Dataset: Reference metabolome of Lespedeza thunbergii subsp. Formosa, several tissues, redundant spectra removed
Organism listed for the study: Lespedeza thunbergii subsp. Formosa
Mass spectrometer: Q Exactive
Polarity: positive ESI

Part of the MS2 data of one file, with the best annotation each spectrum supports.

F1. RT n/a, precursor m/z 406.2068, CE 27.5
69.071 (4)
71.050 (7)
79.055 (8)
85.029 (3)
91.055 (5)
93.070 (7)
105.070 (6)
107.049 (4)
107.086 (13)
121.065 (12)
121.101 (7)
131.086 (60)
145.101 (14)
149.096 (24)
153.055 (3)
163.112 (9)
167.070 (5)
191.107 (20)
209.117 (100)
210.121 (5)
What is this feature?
Likely formula C18H28O9 ([M+NH4]+, ion C18H32NO9+). Likely class: Fatty Acyls. Estimated probability 0.98.
Structure candidates for C18H28O9 [M+NH4]+, most likely first: CC=CC(CC1C(=O)CCC1CC(=O)O)OC1OC(CO)C(O)C(O)C1O (14%); beta-Glucopyranosyl-11-hydroxyjasmonic acid, CC(C=CCC1C(=O)CCC1CC(=O)O)OC1OC(CO)C(O)C(O)C1O (14%); O=C(O)CC1CCC(=O)C1CCC=CCOC1OC(CO)C(O)C(O)C1O (9%); O=C(O)CC1CCC(=O)C1CC=CCCOC1C(CO)OC(O)C(O)C1O (5%); not listed (58%)
Peak formulas, by exact mass: 71.050: C4H7O+; 79.055: C6H7+; 91.055: C7H7+; 93.070: C7H9+; 105.070: C8H9+; 107.086: C8H11+; 121.065: C8H9O+; 121.101: C9H13+; 131.086: C10H11+; 145.101: C11H13+; 149.096: C10H13O+; 163.112: C11H15O+; 167.070: C9H11O3+; 191.107: C12H15O2+; 209.117: C12H17O3+

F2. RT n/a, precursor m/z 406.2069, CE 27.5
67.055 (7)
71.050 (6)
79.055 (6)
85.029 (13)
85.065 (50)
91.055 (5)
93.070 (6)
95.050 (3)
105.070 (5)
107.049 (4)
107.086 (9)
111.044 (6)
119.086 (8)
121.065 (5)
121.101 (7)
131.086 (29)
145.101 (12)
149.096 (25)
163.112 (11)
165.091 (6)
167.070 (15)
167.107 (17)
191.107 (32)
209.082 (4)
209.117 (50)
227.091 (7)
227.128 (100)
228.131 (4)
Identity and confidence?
Neutral formula C18H28O9 ([M+NH4]+); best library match 12:4+3O fatty acyl hexoside, SMILES O=C(O)CC1CCC(=O)C1CC=CCCOC1OC(CO)C(O)C(O)C1O. Isomers are not excluded. Belongs to Lipids and lipid-like molecules > Fatty Acyls.
Peak formulas, by exact mass: 67.055: C5H7+; 71.050: C4H7O+; 79.055: C6H7+; 85.029: C4H5O2+; 85.065: C5H9O+; 91.055: C7H7+; 93.070: C7H9+; 95.050: C6H7O+; 105.070: C8H9+; 107.049: C7H7O+; 107.086: C8H11+; 111.044: C6H7O2+; 119.086: C9H11+; 121.065: C8H9O+; 121.101: C9H13+; 131.086: C10H11+; 145.101: C11H13+; 149.096: C10H13O+; 163.112: C11H15O+; 165.091: C10H13O2+; 167.107: C10H15O2+; 191.107: C12H15O2+; 209.117: C12H17O3+; 227.128: C12H19O4+

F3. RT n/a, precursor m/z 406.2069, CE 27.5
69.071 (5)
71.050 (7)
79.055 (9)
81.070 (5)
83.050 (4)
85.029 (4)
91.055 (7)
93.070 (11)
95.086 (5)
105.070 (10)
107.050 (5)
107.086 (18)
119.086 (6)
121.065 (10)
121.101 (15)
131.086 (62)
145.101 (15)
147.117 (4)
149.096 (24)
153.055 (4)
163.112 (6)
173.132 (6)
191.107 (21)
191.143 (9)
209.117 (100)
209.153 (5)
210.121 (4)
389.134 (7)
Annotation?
Likely formula C18H28O9 ([M+NH4]+, ion C18H32NO9+). Likely class: Fatty Acyls. Estimated probability 0.95.
Structure candidates for C18H28O9 [M+NH4]+, most likely first: CC=CC(CC1C(=O)CCC1CC(=O)O)OC1OC(CO)C(O)C(O)C1O (14%); beta-Glucopyranosyl-11-hydroxyjasmonic acid, CC(C=CCC1C(=O)CCC1CC(=O)O)OC1OC(CO)C(O)C(O)C1O (14%); O=C(O)CC1CCC(=O)C1CCC=CCOC1OC(CO)C(O)C(O)C1O (9%); O=C(O)CC1CCC(=O)C1CC=CCCOC1C(CO)OC(O)C(O)C1O (5%); not listed (58%)
Peak formulas, by exact mass: 69.071: C5H9+; 71.050: C4H7O+; 79.055: C6H7+; 81.070: C6H9+; 85.029: C4H5O2+; 91.055: C7H7+; 93.070: C7H9+; 95.086: C7H11+; 105.070: C8H9+; 107.050: C7H7O+; 107.086: C8H11+; 119.086: C9H11+; 121.065: C8H9O+; 121.101: C9H13+; 131.086: C10H11+; 145.101: C11H13+; 149.096: C10H13O+; 153.055: C8H9O3+; 163.112: C11H15O+; 173.132: C13H17+; 191.107: C12H15O2+; 191.143: C13H19O+; 209.117: C12H17O3+

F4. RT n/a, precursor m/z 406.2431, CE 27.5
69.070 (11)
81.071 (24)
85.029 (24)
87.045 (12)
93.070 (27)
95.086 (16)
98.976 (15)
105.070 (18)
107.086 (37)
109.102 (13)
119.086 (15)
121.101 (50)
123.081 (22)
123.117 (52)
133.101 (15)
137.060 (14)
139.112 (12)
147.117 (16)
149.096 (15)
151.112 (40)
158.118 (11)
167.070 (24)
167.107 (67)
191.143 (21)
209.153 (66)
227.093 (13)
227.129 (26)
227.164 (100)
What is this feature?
Likely formula C19H32O8 ([M+NH4]+, ion C19H36NO8+). Estimated probability 0.98.
Peak formulas, by exact mass: 69.070: C5H9+; 81.071: C6H9+; 85.029: C4H5O2+; 87.045: C4H7O2+; 93.070: C7H9+; 95.086: C7H11+; 105.070: C8H9+; 107.086: C8H11+; 109.102: C8H13+; 119.086: C9H11+; 121.101: C9H13+; 123.081: C8H11O+; 123.117: C9H15+; 133.101: C10H13+; 137.060: C8H9O2+; 139.112: C9H15O+; 147.117: C11H15+; 149.096: C10H13O+; 151.112: C10H15O+; 158.118: C8H16NO2+; 167.070: C9H11O3+; 167.107: C10H15O2+; 191.143: C13H19O+; 209.153: C13H21O2+; 227.129: C12H19O4+; 227.164: C13H23O3+

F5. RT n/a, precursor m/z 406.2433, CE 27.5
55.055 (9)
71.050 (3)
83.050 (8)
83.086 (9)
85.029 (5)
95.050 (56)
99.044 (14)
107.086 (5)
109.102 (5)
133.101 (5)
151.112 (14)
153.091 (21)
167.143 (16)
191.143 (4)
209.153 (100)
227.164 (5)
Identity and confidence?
Likely formula C19H32O8 ([M+NH4]+, ion C19H36NO8+). Estimated probability 0.99.
Peak formulas, by exact mass: 55.055: C4H7+; 83.050: C5H7O+; 83.086: C6H11+; 85.029: C4H5O2+; 95.050: C6H7O+; 99.044: C5H7O2+; 107.086: C8H11+; 109.102: C8H13+; 133.101: C10H13+; 151.112: C10H15O+; 153.091: C9H13O2+; 167.143: C11H19O+; 191.143: C13H19O+; 209.153: C13H21O2+; 227.164: C13H23O3+

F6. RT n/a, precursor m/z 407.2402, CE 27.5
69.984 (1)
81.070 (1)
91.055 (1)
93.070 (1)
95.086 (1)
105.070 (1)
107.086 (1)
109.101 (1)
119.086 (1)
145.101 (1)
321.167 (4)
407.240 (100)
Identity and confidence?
Likely formula C21H36O6 ([M+Na]+, ion C21H36NaO6+). Estimated probability 0.91.
Peak formulas, by exact mass: 81.070: C6H9+; 91.055: C7H7+; 93.070: C7H9+; 95.086: C7H11+; 105.070: C8H9+; 107.086: C8H11+; 109.101: C8H13+; 119.086: C9H11+; 145.101: C11H13+; 321.167: C16H26NaO5+ (C5H10O lost); 407.240: C21H36NaO6+ precursor

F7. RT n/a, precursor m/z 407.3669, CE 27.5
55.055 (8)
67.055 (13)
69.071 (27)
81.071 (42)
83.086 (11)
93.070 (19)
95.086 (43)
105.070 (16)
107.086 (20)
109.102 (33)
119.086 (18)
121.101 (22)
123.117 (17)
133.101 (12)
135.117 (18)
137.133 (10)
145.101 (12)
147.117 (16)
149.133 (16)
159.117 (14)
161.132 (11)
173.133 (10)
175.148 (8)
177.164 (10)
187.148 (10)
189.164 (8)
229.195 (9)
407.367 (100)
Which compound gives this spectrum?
Composition C30H47+; not identified further. Estimated probability 0.97.
Peak formulas, by exact mass: 55.055: C4H7+; 67.055: C5H7+; 69.071: C5H9+; 81.071: C6H9+; 83.086: C6H11+; 93.070: C7H9+; 95.086: C7H11+; 105.070: C8H9+; 107.086: C8H11+; 109.102: C8H13+; 119.086: C9H11+; 121.101: C9H13+; 123.117: C9H15+; 133.101: C10H13+; 135.117: C10H15+; 137.133: C10H17+; 145.101: C11H13+; 147.117: C11H15+; 149.133: C11H17+; 159.117: C12H15+; 161.132: C12H17+; 173.133: C13H17+; 175.148: C13H19+; 177.164: C13H21+; 187.148: C14H19+; 189.164: C14H21+; 229.195: C17H25+; 407.367: C30H47+ precursor

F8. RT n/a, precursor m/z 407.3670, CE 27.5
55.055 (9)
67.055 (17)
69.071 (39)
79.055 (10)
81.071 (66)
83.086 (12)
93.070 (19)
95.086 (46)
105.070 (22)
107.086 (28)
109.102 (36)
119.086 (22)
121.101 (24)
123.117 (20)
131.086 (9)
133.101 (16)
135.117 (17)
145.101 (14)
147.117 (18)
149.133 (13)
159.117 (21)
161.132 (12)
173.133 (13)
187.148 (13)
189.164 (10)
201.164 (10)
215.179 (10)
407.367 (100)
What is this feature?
Composition C30H47+; not identified further. Estimated probability 0.97.
Peak formulas, by exact mass: 55.055: C4H7+; 67.055: C5H7+; 69.071: C5H9+; 79.055: C6H7+; 81.071: C6H9+; 83.086: C6H11+; 93.070: C7H9+; 95.086: C7H11+; 105.070: C8H9+; 107.086: C8H11+; 109.102: C8H13+; 119.086: C9H11+; 121.101: C9H13+; 123.117: C9H15+; 131.086: C10H11+; 133.101: C10H13+; 135.117: C10H15+; 145.101: C11H13+; 147.117: C11H15+; 149.133: C11H17+; 159.117: C12H15+; 161.132: C12H17+; 173.133: C13H17+; 187.148: C14H19+; 189.164: C14H21+; 201.164: C15H21+; 215.179: C16H23+; 407.367: C30H47+ precursor

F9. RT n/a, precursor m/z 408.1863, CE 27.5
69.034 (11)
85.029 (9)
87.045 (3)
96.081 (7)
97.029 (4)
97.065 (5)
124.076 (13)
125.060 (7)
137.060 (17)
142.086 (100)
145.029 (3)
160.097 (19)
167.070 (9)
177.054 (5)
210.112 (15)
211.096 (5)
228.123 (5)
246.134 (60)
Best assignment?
Composition C17H30NO10+; not identified further. Estimated probability 0.92.
Peak formulas, by exact mass: 69.034: C4H5O+; 85.029: C4H5O2+; 96.081: C6H10N+; 97.029: C5H5O2+; 97.065: C6H9O+; 124.076: C7H10NO+; 125.060: C7H9O2+; 137.060: C8H9O2+; 142.086: C7H12NO2+; 160.097: C7H14NO3+; 167.070: C9H11O3+; 177.054: C10H9O3+; 210.112: C11H16NO3+; 228.123: C11H18NO4+; 246.134: C11H20NO5+

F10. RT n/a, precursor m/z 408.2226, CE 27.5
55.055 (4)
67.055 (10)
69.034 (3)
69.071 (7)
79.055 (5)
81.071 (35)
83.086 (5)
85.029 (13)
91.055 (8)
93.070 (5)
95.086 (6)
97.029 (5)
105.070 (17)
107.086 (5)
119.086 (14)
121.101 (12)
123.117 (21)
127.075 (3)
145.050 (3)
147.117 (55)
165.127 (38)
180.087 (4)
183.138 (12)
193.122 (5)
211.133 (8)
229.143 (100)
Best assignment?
Likely formula C18H30O9 ([M+NH4]+, ion C18H34NO9+). Estimated probability 0.99.
Peak formulas, by exact mass: 67.055: C5H7+; 69.071: C5H9+; 79.055: C6H7+; 81.071: C6H9+; 83.086: C6H11+; 85.029: C4H5O2+; 91.055: C7H7+; 93.070: C7H9+; 95.086: C7H11+; 97.029: C5H5O2+; 105.070: C8H9+; 107.086: C8H11+; 119.086: C9H11+; 121.101: C9H13+; 123.117: C9H15+; 147.117: C11H15+; 165.127: C11H17O+; 183.138: C11H19O2+; 193.122: C12H17O2+; 211.133: C12H19O3+; 229.143: C12H21O4+

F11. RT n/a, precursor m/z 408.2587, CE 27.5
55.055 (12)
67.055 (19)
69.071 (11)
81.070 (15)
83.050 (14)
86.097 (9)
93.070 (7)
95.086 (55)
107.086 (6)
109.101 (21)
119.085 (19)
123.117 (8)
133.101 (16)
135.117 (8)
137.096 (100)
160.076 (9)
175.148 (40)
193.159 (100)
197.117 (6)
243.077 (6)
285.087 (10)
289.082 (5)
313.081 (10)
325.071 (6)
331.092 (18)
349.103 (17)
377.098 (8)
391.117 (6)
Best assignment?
Likely formula C19H34O8 ([M+NH4]+, ion C19H38NO8+). Estimated probability 0.95.
Peak formulas, by exact mass: 55.055: C4H7+; 67.055: C5H7+; 69.071: C5H9+; 81.070: C6H9+; 83.050: C5H7O+; 93.070: C7H9+; 95.086: C7H11+; 107.086: C8H11+; 109.101: C8H13+; 119.085: C9H11+; 123.117: C9H15+; 133.101: C10H13+; 135.117: C10H15+; 137.096: C9H13O+; 160.076: C10H10NO+; 175.148: C13H19+; 193.159: C13H21O+; 197.117: C11H17O3+

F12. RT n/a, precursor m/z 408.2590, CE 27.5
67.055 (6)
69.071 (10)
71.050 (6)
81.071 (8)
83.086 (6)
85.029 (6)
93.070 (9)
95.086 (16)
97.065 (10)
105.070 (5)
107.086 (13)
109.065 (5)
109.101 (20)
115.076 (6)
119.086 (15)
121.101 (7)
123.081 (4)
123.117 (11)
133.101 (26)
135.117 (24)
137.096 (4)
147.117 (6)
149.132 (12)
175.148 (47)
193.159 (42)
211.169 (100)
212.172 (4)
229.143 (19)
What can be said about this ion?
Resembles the [M+NH4]+ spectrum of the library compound (CC(=O)CCC1=C(C)C(OC2OC(CO)C(O)C(O)C2O)C(O)CC1(C)C, m/z 406.2435); the precursor differs by +H2. That gives C19H34O8 ([M+NH4]+). The link is tentative.
Peak formulas, by exact mass: 67.055: C5H7+; 69.071: C5H9+; 71.050: C4H7O+; 81.071: C6H9+; 83.086: C6H11+; 85.029: C4H5O2+; 93.070: C7H9+; 95.086: C7H11+; 97.065: C6H9O+; 105.070: C8H9+; 107.086: C8H11+; 109.065: C7H9O+; 109.101: C8H13+; 119.086: C9H11+; 121.101: C9H13+; 123.081: C8H11O+; 123.117: C9H15+; 133.101: C10H13+; 135.117: C10H15+; 137.096: C9H13O+; 147.117: C11H15+; 149.132: C11H17+; 175.148: C13H19+; 193.159: C13H21O+; 211.169: C13H23O2+

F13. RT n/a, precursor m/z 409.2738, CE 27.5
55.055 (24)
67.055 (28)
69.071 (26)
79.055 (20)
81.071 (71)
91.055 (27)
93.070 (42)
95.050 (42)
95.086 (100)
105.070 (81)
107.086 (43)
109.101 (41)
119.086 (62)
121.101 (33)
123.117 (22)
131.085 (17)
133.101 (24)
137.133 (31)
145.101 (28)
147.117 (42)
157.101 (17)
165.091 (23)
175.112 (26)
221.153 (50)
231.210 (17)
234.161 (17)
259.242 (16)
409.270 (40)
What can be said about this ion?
Composition C27H37O3+; not identified further. Estimated probability 0.97.
Peak formulas, by exact mass: 55.055: C4H7+; 67.055: C5H7+; 69.071: C5H9+; 79.055: C6H7+; 81.071: C6H9+; 91.055: C7H7+; 93.070: C7H9+; 95.050: C6H7O+; 95.086: C7H11+; 105.070: C8H9+; 107.086: C8H11+; 109.101: C8H13+; 119.086: C9H11+; 121.101: C9H13+; 123.117: C9H15+; 131.085: C10H11+; 133.101: C10H13+; 137.133: C10H17+; 145.101: C11H13+; 147.117: C11H15+; 157.101: C12H13+; 165.091: C10H13O2+; 175.112: C12H15O+; 221.153: C14H21O2+; 231.210: C17H27+; 259.242: C19H31+; 409.270: C27H37O3+ precursor

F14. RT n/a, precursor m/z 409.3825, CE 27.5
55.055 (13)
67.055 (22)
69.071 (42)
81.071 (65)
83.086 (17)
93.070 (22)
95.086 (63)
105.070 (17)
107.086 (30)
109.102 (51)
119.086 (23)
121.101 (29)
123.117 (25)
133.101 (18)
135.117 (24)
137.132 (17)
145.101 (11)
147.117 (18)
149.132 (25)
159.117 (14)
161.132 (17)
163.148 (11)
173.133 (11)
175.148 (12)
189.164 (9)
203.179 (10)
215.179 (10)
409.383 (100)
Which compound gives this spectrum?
Composition C30H49+; not identified further. Estimated probability 1.00.
Peak formulas, by exact mass: 55.055: C4H7+; 67.055: C5H7+; 69.071: C5H9+; 81.071: C6H9+; 83.086: C6H11+; 93.070: C7H9+; 95.086: C7H11+; 105.070: C8H9+; 107.086: C8H11+; 109.102: C8H13+; 119.086: C9H11+; 121.101: C9H13+; 123.117: C9H15+; 133.101: C10H13+; 135.117: C10H15+; 137.132: C10H17+; 145.101: C11H13+; 147.117: C11H15+; 149.132: C11H17+; 159.117: C12H15+; 161.132: C12H17+; 163.148: C12H19+; 173.133: C13H17+; 175.148: C13H19+; 189.164: C14H21+; 203.179: C15H23+; 215.179: C16H23+; 409.383: C30H49+ precursor

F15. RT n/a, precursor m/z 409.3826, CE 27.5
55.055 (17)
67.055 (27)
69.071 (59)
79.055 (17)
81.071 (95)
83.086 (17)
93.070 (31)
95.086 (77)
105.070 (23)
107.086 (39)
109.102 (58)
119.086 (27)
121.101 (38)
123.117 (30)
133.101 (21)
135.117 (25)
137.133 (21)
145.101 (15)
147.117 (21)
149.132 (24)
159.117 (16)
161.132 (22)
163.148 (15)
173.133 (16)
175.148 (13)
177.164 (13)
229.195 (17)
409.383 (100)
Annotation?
Composition C30H49+; not identified further. Estimated probability 1.00.
Peak formulas, by exact mass: 55.055: C4H7+; 67.055: C5H7+; 69.071: C5H9+; 79.055: C6H7+; 81.071: C6H9+; 83.086: C6H11+; 93.070: C7H9+; 95.086: C7H11+; 105.070: C8H9+; 107.086: C8H11+; 109.102: C8H13+; 119.086: C9H11+; 121.101: C9H13+; 123.117: C9H15+; 133.101: C10H13+; 135.117: C10H15+; 137.133: C10H17+; 145.101: C11H13+; 147.117: C11H15+; 149.132: C11H17+; 159.117: C12H15+; 161.132: C12H17+; 163.148: C12H19+; 173.133: C13H17+; 175.148: C13H19+; 177.164: C13H21+; 229.195: C17H25+; 409.383: C30H49+ precursor

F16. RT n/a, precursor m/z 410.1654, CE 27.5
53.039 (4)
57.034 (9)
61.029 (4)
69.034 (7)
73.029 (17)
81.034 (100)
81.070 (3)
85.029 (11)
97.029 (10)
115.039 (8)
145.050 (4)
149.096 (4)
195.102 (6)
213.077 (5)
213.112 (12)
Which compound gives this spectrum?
Likely formula C16H24O11 ([M+NH4]+, ion C16H28NO11+). Likely class: Organooxygen compounds. Estimated probability 0.96.
Structure candidates for C16H24O11 [M+NH4]+, most likely first: OCC1(O)COC(OCC2OC(OCc3ccco3)C(O)C(O)C2O)C1O (in silico) (6%); OC1COC(OCC2OC(OCc3ccco3)C(O)C(O)C2O)C(O)C1O (in silico) (3%); OC1COC(OCC2OC(OCc3ccoc3)C(O)C(O)C2O)C(O)C1O (in silico) (3%); not listed (88%)
Peak formulas, by exact mass: 53.039: C4H5+; 57.034: C3H5O+; 69.034: C4H5O+; 73.029: C3H5O2+; 81.034: C5H5O+; 85.029: C4H5O2+; 97.029: C5H5O2+; 115.039: C5H7O3+; 149.096: C10H13O+; 195.102: C11H15O3+; 213.077: C10H13O5+; 213.112: C11H17O4+

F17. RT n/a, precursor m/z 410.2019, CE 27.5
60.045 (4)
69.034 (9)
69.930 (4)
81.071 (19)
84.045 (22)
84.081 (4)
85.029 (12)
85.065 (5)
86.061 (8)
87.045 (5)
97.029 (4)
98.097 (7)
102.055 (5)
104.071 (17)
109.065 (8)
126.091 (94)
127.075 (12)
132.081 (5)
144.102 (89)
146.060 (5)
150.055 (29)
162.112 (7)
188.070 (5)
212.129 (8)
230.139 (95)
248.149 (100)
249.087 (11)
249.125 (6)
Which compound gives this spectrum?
Likely formula C17H31NO10 ([M+H]+, ion C17H32NO10+). Estimated probability 0.97.
Peak formulas, by exact mass: 69.034: C4H5O+; 81.071: C6H9+; 84.045: C4H6NO+; 85.029: C4H5O2+; 85.065: C5H9O+; 86.061: C4H8NO+; 87.045: C4H7O2+; 97.029: C5H5O2+; 98.097: C6H12N+; 102.055: C4H8NO2+; 104.071: C4H10NO2+; 109.065: C7H9O+; 126.091: C7H12NO+; 127.075: C7H11O2+; 132.081: C9H10N+; 144.102: C7H14NO2+; 146.060: C9H8NO+; 150.055: C8H8NO2+; 162.112: C7H16NO3+; 188.070: C11H10NO2+; 212.129: C11H18NO3+; 230.139: C11H20NO4+; 248.149: C11H22NO5+

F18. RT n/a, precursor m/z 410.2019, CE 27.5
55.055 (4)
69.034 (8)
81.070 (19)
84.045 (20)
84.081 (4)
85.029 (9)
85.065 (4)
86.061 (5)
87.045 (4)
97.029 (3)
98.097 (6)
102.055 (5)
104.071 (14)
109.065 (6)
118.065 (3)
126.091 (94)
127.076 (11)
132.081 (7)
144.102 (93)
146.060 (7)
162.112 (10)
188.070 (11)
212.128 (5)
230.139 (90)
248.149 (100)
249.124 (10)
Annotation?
Likely formula C17H31NO10 ([M+H]+, ion C17H32NO10+). Estimated probability 0.97.
Peak formulas, by exact mass: 69.034: C4H5O+; 81.070: C6H9+; 84.045: C4H6NO+; 84.081: C5H10N+; 85.029: C4H5O2+; 86.061: C4H8NO+; 98.097: C6H12N+; 102.055: C4H8NO2+; 104.071: C4H10NO2+; 109.065: C7H9O+; 126.091: C7H12NO+; 127.076: C7H11O2+; 132.081: C9H10N+; 144.102: C7H14NO2+; 146.060: C9H8NO+; 162.112: C7H16NO3+; 188.070: C11H10NO2+; 212.128: C11H18NO3+; 230.139: C11H20NO4+; 248.149: C11H22NO5+

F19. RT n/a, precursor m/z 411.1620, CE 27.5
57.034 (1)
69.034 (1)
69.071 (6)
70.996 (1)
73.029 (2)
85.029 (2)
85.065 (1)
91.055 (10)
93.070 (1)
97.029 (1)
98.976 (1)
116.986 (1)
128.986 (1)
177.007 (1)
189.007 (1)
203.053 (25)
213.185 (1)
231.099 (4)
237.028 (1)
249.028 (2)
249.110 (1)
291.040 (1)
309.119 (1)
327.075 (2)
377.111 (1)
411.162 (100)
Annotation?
Composition C18H28NaO9+; not identified further. Estimated probability 0.97.
Peak formulas, by exact mass: 69.071: C5H9+; 73.029: C3H5O2+; 85.029: C4H5O2+; 91.055: C7H7+; 97.029: C5H5O2+; 203.053: C6H12NaO6+; 231.099: C12H16NaO3+; 411.162: C18H28NaO9+ precursor

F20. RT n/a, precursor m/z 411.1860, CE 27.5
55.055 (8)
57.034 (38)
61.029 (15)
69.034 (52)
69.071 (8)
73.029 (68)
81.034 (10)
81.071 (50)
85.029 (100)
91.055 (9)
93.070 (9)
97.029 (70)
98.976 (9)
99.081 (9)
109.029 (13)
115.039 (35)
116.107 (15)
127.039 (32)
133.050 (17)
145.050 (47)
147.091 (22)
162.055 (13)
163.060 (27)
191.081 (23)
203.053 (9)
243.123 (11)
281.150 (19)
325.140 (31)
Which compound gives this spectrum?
Likely formula C17H30O11 ([M+H]+, ion C17H31O11+). Estimated probability 0.94.
Peak formulas, by exact mass: 55.055: C4H7+; 57.034: C3H5O+; 61.029: C2H5O2+; 69.034: C4H5O+; 69.071: C5H9+; 73.029: C3H5O2+; 81.034: C5H5O+; 81.071: C6H9+; 85.029: C4H5O2+; 91.055: C7H7+; 93.070: C7H9+; 97.029: C5H5O2+; 99.081: C6H11O+; 109.029: C6H5O2+; 115.039: C5H7O3+; 127.039: C6H7O3+; 133.050: C5H9O4+; 145.050: C6H9O4+; 163.060: C6H11O5+; 243.123: C12H19O5+

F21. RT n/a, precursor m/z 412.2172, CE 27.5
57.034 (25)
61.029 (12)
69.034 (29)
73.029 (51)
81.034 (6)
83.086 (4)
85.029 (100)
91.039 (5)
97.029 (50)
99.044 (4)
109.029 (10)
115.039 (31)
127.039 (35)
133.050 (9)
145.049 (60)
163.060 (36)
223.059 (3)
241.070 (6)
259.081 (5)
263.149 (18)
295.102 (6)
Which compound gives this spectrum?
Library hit: 3-Hexenylvicianoside; C17H30O10; [M+NH4]+; CCC=CCCOC1OC(COC2OCC(O)C(O)C2O)C(O)C(O)C1O. A positional isomer or stereoisomer could give the same spectrum. Compound class: Lipids and lipid-like molecules / Fatty Acyls.
Peak formulas, by exact mass: 57.034: C3H5O+; 61.029: C2H5O2+; 69.034: C4H5O+; 73.029: C3H5O2+; 81.034: C5H5O+; 83.086: C6H11+; 85.029: C4H5O2+; 91.039: C3H7O3+; 97.029: C5H5O2+; 99.044: C5H7O2+; 109.029: C6H5O2+; 115.039: C5H7O3+; 127.039: C6H7O3+; 133.050: C5H9O4+; 145.049: C6H9O4+; 163.060: C6H11O5+; 263.149: C12H23O6+; 295.102: C11H19O9+

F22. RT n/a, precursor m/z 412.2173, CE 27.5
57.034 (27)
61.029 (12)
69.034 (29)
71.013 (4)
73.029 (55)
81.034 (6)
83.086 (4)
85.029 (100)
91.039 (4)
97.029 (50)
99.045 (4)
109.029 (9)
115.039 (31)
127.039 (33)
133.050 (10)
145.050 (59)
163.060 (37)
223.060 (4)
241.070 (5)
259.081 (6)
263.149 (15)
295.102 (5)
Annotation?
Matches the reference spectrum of 3-Hexenylvicianoside. Formula C17H30O10, ion [M+NH4]+, structure CCC=CCCOC1OC(COC2OCC(O)C(O)C2O)C(O)C(O)C1O. Regioisomers cannot be ruled out by MS2. (Lipids and lipid-like molecules > Fatty Acyls).
Peak formulas, by exact mass: 57.034: C3H5O+; 61.029: C2H5O2+; 69.034: C4H5O+; 71.013: C3H3O2+; 73.029: C3H5O2+; 81.034: C5H5O+; 83.086: C6H11+; 85.029: C4H5O2+; 91.039: C3H7O3+; 97.029: C5H5O2+; 99.045: C5H7O2+; 109.029: C6H5O2+; 115.039: C5H7O3+; 127.039: C6H7O3+; 133.050: C5H9O4+; 145.050: C6H9O4+; 163.060: C6H11O5+; 223.060: C11H11O5+; 263.149: C12H23O6+; 295.102: C11H19O9+
